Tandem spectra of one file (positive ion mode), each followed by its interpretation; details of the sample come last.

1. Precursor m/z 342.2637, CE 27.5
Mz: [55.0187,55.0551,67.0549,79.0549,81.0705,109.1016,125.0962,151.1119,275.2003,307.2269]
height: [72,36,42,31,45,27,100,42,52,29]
ion: ["C3H3O+","C4H7+","C5H7+","C6H7+","C6H9+","C8H13+","C8H13O+","C10H15O+","C18H27O2+ (loss of CH9NO2)","C19H31O3+ (loss of H2O + NH3)"]
Annotation: Likely formula C19H32O4 ([M+NH4]+, ion C19H36NO4+). (p = 0.97).
Structure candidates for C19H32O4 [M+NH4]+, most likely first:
  methyl 9-oxo-11-(3-pentyloxiran-2-ylidene)undecanoate, CCCCCC1OC1=CCC(=O)CCCCCCCC(=O)OC: 0.06
  none of these: 0.94

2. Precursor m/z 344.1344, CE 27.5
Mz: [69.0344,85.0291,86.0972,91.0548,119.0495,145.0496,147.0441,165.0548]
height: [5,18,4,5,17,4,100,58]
ion: ["C4H5O+","C4H5O2+",null,"C7H7+","C8H7O+","C6H9O4+","C9H7O2+","C9H9O3+"]
Annotation: Likely formula C15H18O8 ([M+NH4]+, ion C15H22NO8+). Likely class: Organooxygen compounds. (p = 0.97).
Structure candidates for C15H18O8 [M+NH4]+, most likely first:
  O=C(O)C=Cc1ccc(OC2OC(CO)C(O)C(O)C2O)cc1: 0.30
  Coumaroyl Hexoside, O=C(C=Cc1ccc(O)cc1)OC1OC(CO)C(O)C(O)C1O: 0.08
  O=C(O)C=Cc1ccccc1OC1OC(CO)C(O)C(O)C1O: 0.05
  none of these: 0.57

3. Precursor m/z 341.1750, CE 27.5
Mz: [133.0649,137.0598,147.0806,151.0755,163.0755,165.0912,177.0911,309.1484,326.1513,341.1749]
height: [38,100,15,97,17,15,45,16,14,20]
ion: ["C9H9O+","C8H9O2+","C10H11O+","C9H11O2+","C10H11O2+","C10H13O2+","C11H13O2+","C20H21O3+ (loss of CH4O)",null,"precursor"]
Annotation: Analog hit: Secoisolariciresinol | COc1cc(CC(CO)C(CO)Cc2ccc(O)c(OC)c2)ccc1O | [M+H-2H2O]+ | delta +14.0157 | +CH2. (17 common, 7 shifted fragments) That gives C21H25O4+. Reads as one more CH2 (methylated form or homolog). Treat the relationship as a lead only.

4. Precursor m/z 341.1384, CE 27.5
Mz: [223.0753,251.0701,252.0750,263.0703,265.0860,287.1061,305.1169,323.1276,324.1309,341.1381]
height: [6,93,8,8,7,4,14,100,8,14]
ion: ["C15H11O2+","C16H11O3+ (loss of C4H10O2)",null,"C17H11O3+ (loss of C3H10O2)","C17H13O3+ (loss of C3H8O2)","C20H15O2+ (loss of 3 H2O)","C20H17O3+ (loss of 2 H2O)","C20H19O4+ (loss of H2O)",null,"precursor"]
Annotation: Composition C20H21O5+; not identified further. (p = 1.00).

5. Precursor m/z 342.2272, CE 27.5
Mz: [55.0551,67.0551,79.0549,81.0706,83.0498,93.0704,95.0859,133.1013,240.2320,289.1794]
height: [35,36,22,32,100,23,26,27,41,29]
ion: ["C4H7+","C5H7+","C6H7+","C6H9+","C5H7O+","C7H9+","C7H11+","C10H13+","C15H30NO+","C18H25O3+ (loss of 2 H2O + NH3)"]
Annotation: Composition C18H32NO5+; not identified further. (p = 1.00).

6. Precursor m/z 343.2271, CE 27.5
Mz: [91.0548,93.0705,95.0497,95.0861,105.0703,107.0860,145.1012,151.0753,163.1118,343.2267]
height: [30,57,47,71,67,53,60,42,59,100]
ion: ["C7H7+","C7H9+","C6H7O+","C7H11+","C8H9+","C8H11+","C11H13+","C9H11O2+","C11H15O+","precursor"]
Annotation: Composition C22H31O3+; not identified further. (p = 1.00).

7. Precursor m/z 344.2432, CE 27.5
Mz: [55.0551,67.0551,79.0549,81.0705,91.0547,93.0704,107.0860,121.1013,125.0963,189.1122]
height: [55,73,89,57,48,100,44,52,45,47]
ion: ["C4H7+","C5H7+","C6H7+","C6H9+","C7H7+","C7H9+","C8H11+","C9H13+","C8H13O+","C9H17O4+"]
Annotation: Likely formula C18H30O5 ([M+NH4]+, ion C18H34NO5+). (p = 0.93).

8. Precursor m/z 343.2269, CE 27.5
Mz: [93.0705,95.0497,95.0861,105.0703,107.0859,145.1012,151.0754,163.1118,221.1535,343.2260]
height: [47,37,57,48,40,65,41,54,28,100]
ion: ["C7H9+","C6H7O+","C7H11+","C8H9+","C8H11+","C11H13+","C9H11O2+","C11H15O+","C14H21O2+","precursor"]
Annotation: Composition C22H31O3+; not identified further. (p = 1.00).

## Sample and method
Source given for the study: Rostellularia procumbens
Acquired on: Q Exactive
Title: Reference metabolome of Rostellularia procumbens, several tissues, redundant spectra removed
